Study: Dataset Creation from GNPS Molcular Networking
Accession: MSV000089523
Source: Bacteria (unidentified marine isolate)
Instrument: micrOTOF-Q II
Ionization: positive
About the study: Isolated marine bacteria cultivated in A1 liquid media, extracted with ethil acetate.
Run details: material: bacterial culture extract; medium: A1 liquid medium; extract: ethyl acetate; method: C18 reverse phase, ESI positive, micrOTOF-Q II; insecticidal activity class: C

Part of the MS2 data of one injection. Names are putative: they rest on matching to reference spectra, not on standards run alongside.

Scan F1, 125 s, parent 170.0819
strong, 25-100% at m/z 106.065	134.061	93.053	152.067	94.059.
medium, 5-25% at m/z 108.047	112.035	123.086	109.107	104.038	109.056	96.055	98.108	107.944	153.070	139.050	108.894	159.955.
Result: C8H12NO3+; most likely C8H11NO3 as [M+H]+. No structure assigned.
Candidates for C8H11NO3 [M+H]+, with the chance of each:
  pyridoxine, Cc1ncc(CO)c(CO)c1O: 34%
  MR93B, CC(O)C(=Cc1cocn1)CO: 5%
  other: 61%

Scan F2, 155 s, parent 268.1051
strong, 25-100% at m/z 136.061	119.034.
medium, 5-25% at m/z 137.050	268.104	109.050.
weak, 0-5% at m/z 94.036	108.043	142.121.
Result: Neutral formula C10H13N5O4 ([M+H]+); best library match Adenosine, SMILES Nc1ncnc2c1ncn2C1OC(CO)C(O)C1O.

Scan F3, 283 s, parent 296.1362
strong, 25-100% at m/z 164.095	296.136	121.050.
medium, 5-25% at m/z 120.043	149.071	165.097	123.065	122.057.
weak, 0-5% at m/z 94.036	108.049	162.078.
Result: Main product ions: 149.071 C8H9N2O+, 120.043 C7H6NO+. [M+H]+, C12H17N5O4, CN(C)c1ncnc2c1ncn2C1OC(CO)C(O)C1O, N6,N6-Dimethyladenosine [level 2]

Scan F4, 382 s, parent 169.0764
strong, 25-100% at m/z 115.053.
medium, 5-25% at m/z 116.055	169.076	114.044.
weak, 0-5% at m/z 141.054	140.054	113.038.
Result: C11H9N2+; most likely C11H8N2 as [M+H]+. No structure assigned. Likely class: Indoles and derivatives.
Candidates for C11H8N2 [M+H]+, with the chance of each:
  Norharman, c1ccc2c(c1)[nH]c1cnccc12: 6%
  Carboline, c1ccc2c(c1)[nH]c1ncccc12: 5%
  other: 89%

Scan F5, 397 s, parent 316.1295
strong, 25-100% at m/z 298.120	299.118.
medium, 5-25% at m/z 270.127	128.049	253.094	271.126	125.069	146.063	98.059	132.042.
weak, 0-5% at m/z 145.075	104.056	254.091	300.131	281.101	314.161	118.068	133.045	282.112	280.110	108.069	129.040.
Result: Fragment formulas: 298.120 C16H16N3O3+, 253.094 C15H13N2O2+, 145.075 C9H9N2+, 128.049 C9H6N+, 125.069 C6H9N2O+, 98.059 C5H8NO+. C16H18N3O4+; most likely C16H17N3O4 as [M+H]+. No structure assigned.
Candidates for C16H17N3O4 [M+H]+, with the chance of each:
  Asperochramide D, O=C1NC(CC2(O)C(=O)Nc3ccccc32)C(=O)N2CCCC12: 19%
  O=C1C2CCCN2C(=O)C2(O)CC3(O)c4ccccc4NC3N12 (in silico): 3%
  O=C1C2C(O)C3(O)c4ccccc4NC3N2C(=O)C2CCCN12 (in silico): 3%
  other: 75%

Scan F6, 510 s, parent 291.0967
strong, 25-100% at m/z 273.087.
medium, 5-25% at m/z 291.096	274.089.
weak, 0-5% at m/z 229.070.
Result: C14H15N2O5+; most likely C14H14N2O5 as [M+H]+. No structure assigned.

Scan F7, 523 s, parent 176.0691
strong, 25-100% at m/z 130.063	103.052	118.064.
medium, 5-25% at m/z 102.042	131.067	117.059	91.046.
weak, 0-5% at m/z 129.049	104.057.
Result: Main product ions: 130.063 C9H8N+, 118.064 C8H8N+. C10H10NO2+; most likely C10H9NO2 as [M+H]+. No structure assigned.

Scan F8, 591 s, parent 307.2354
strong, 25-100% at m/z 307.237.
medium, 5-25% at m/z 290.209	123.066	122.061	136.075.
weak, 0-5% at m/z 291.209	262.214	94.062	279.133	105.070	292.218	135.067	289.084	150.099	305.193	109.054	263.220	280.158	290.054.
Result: Main product ions: 290.209 C18H28NO2+, 262.214 C17H28NO+, 136.075 C8H10NO+, 122.061 C7H8NO+. Ion formula C18H31N2O2+; adduct and structure open.

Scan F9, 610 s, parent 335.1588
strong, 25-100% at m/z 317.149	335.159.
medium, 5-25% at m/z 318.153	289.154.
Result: Main product ions: 317.149 C17H21N2O4+, 289.154 C16H21N2O3+. C17H23N2O5+; most likely C17H22N2O5 as [M+H]+. No structure assigned.
Candidates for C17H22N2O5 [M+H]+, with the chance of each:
  CC(C)(CC(=O)O)CC(=O)Nc1ccc(N2CCOCC2=O)cc1 (in silico): 10%
  N-methoxyseptorinol, CCC(C)c1nc(OC)c(C(O)c2ccc(O)cc2)n(OC)c1=O: 9%
  other: 81%

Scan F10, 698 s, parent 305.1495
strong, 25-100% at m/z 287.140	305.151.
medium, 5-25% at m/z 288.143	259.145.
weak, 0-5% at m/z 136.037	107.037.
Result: Fragment formulas: 287.140 C16H19N2O3+, 259.145 C15H19N2O2+. Best ion formula, uncertain: C16H21N2O4+.

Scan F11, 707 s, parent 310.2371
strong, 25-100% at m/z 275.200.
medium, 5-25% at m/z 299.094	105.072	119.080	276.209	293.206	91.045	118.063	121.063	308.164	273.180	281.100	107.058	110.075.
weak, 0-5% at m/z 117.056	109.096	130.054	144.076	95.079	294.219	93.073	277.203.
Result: Assigned ions: 275.200 C18H27O2+, 121.063 C8H9O+. Ion formula C18H32NO3+; adduct and structure open.
Candidates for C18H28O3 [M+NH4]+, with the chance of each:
  17beta-Hydroxy-2-oxa-5alpha-androstan-3-one, CC12CCC3C(CCC4CC(=O)OCC43C)C1CCC2O: 32%
  other: 68%

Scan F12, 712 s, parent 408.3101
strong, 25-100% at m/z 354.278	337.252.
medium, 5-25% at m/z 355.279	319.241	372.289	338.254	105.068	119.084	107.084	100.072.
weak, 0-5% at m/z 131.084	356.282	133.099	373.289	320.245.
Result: Assigned ions: 354.278 C24H36NO+, 337.252 C24H33O+. Ion formula C24H42NO4+; adduct and structure open.

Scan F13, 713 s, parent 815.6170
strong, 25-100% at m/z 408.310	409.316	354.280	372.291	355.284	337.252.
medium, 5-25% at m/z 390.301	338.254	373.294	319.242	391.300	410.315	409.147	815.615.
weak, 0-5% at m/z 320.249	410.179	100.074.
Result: Fragments: 408.310 C24H42NO4+, 372.291 C24H38NO2+, 354.280 C24H36NO+. Ion formula C48H83N2O8+; adduct and structure open.

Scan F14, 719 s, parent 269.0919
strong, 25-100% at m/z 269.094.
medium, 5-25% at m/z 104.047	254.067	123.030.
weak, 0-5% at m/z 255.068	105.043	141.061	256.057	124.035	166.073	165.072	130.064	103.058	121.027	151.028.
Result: Fragment formulas: 130.064 C9H8N+, 121.027 C7H5O2+, 105.043 C6H5N2+, 104.047 C7H6N+. C15H13N2O3+; most likely C15H12N2O3 as [M+H]+. No structure assigned.
Candidates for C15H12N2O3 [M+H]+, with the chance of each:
  5-(4-Hydroxyphenyl)-5-phenylhydantoin, O=C1NC(=O)C(c2ccccc2)(c2ccc(O)cc2)N1: 43%
  other: 57%

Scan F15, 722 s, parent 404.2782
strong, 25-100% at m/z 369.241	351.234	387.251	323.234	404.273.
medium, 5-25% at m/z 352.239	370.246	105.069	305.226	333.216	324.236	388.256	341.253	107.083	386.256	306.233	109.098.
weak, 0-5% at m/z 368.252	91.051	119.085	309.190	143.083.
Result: Fragments: 387.251 C24H35O4+, 369.241 C24H33O3+, 351.234 C24H31O2+. C24H38NO4+; most likely C24H34O4 as [M+NH4]+. No structure assigned.
Candidates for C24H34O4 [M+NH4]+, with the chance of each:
  3,12-Dioxo-5beta-chol-14-en-24-oic Acid, CC(CCC(=O)O)C1CC=C2C3CCC4CC(=O)CCC4(C)C3CC(=O)C21C: 18%
  other: 82%

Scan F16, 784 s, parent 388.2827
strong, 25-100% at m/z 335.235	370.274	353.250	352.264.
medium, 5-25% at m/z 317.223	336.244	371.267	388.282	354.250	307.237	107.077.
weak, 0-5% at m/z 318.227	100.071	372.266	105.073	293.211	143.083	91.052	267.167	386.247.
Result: Fragments: 370.274 C24H36NO2+, 353.250 C24H33O2+, 352.264 C24H34NO+, 335.235 C24H31O+. Ion formula C24H38NO3+; adduct and structure open.

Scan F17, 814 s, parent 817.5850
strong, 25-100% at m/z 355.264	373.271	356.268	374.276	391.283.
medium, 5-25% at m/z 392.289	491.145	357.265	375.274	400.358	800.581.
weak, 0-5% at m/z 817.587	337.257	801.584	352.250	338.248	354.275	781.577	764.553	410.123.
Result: Ion formula C48H81O10+; adduct and structure open.

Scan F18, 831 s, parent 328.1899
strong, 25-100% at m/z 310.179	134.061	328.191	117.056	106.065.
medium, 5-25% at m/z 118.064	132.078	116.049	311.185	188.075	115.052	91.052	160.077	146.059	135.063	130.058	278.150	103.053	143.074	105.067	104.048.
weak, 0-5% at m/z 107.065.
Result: Fragments: 310.179 C20H24NO2+, 134.061 C8H8NO+. Ion formula C20H26NO3+; adduct and structure open.

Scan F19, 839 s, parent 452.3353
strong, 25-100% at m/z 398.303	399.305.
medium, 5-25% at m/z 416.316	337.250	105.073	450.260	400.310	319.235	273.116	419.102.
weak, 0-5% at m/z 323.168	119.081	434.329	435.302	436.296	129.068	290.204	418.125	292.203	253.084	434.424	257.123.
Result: Peaks explained: 416.316 C26H42NO3+, 398.303 C26H40NO2+. C26H46NO5+; most likely C26H45NO5 as [M+H]+. No structure assigned. Likely class: Steroids and steroid derivatives.

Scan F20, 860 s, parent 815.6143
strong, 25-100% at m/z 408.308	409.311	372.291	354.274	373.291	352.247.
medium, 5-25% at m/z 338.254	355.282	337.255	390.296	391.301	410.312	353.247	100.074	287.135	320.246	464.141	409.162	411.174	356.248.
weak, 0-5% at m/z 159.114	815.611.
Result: Fragments: 408.308 C24H42NO4+, 372.291 C24H38NO2+. Ion formula C48H83N2O8+; adduct and structure open.

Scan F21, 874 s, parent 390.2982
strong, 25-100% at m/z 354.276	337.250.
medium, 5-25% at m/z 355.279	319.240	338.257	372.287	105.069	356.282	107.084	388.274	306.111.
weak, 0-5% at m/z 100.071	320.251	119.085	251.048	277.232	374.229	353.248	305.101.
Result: Assigned ions: 354.276 C24H36NO+, 337.250 C24H33O+. Ion formula C24H40NO3+; adduct and structure open.
Candidates, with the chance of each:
  CC(CCC(N)=O)C1CCC2C3C(O)CC4CC(O)CCC4(C)C3CC(O)C12C as [M+H-H2O]+: 23%
  CC(CCC(N)=O)C1CCC2C3C(=O)CC4CC(O)CCC4(C)C3CCC12C as [M+H]+: 13%
  CC(CCC(N)=O)C1CCC2C3C=CC4CC(O)CCC4(C)C3CC(O)C12C as [M+H]+ (in silico): 4%
  other: 60%

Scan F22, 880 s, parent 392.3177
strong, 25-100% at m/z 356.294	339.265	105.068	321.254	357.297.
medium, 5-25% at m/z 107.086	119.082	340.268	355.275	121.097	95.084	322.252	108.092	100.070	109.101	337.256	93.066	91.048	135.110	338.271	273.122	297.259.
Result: Fragment formulas: 356.294 C24H38NO+, 339.265 C24H35O+, 321.254 C24H33+, 105.068 C8H9+. C24H42NO3+; most likely C24H41NO3 as [M+H]+. No structure assigned.
Candidates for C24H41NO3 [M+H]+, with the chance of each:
  CC(CCC(N)=O)C1CCC2C3CCC4CC(O)CCC4(C)C3CC(O)C12C: 12%
  CC(CCC(N)=O)C1CCC2C3C(O)CC4CC(O)CCC4(C)C3CCC12C: 11%
  CC(CCC(N)=O)C1CCC2C3CC(O)C4CC(O)CCC4(C)C3CCC12C (in silico): 4%
  other: 73%

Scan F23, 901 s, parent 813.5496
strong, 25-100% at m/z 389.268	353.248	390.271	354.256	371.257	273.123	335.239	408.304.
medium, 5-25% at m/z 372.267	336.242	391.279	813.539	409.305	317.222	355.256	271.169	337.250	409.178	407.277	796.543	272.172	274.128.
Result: Fragments: 389.268 C24H37O4+, 371.257 C24H35O3+. Ion formula C48H77O10+; adduct and structure open. Likely class: Steroids and steroid derivatives.

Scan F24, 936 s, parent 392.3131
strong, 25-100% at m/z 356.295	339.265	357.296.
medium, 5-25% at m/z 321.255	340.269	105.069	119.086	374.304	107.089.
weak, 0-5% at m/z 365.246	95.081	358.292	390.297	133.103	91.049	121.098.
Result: Main product ions: 356.295 C24H38NO+, 339.265 C24H35O+, 321.255 C24H33+, 105.069 C8H9+. C24H42NO3+; most likely C24H41NO3 as [M+H]+. No structure assigned.
Candidates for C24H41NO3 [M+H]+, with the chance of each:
  CC(CCC(N)=O)C1CCC2C3CCC4CC(O)CCC4(C)C3CC(O)C12C: 12%
  CC(CCC(N)=O)C1CCC2C3C(O)CC4CC(O)CCC4(C)C3CCC12C: 11%
  CC(CCC(N)=O)C1CCC2C3CC(O)C4CC(O)CCC4(C)C3CCC12C (in silico): 4%
  other: 73%

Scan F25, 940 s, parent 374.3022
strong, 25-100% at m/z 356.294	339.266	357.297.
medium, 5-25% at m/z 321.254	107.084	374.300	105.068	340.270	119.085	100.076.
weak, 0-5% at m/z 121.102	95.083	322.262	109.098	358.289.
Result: Fragments: 356.294 C24H38NO+, 339.266 C24H35O+. Ion formula C24H40NO2+; adduct and structure open.
Candidates, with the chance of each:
  CC(CCC(N)=O)C1CCC2C3CC=C4CC(O)CCC4(C)C3CCC12C as [M+H]+: 30%
  CC(CCC(N)=O)C1CCC2C3CCC4CC(O)CCC4(C)C3CC(O)C12C as [M+H-H2O]+: 12%
  other: 58%
